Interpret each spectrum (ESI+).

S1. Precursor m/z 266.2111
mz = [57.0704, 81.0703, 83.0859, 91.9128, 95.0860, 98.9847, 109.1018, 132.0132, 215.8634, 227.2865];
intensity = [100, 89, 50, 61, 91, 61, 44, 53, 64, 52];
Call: Fragment formulas: 95.0860 C7H11+, 83.0859 C6H11+, 81.0703 C6H9+, 57.0704 C4H9+. Composition C16H28NO2+; not identified further. (p = 0.96). Retention 2.5 min.

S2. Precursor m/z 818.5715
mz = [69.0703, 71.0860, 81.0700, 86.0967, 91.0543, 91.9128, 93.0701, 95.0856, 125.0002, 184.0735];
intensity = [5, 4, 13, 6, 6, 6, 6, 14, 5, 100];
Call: Main product ions: 184.0735 C5H15NO4P+, 95.0856 C7H11+, 93.0701 C7H9+, 91.0543 C7H7+, 86.0967 C5H12N+, 81.0700 C6H9+. Precursor ion composition C47H81NO8P+; no structure assigned. Retention 2.6 min.

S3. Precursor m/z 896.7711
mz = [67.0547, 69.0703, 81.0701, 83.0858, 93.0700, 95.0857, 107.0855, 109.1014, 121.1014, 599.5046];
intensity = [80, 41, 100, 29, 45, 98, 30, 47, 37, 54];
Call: Peaks explained: 599.5046 C39H67O4+, 95.0857 C7H11+, 81.0701 C6H9+, 67.0547 C5H7+. [M+NH4]+ of TG 54:6, C57H98O6 (rule-based lipid annotation). Only the total of carbons and double bonds is known. Retention 3.2 min.

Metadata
Acquired on: Q Exactive
Study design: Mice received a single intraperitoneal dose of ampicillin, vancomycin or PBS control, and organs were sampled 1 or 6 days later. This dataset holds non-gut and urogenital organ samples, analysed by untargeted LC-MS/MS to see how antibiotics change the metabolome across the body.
Run type: blank
Dataset: ABX 3D Mouse Plates 22-28
Tags: 3DMouse
MassIVE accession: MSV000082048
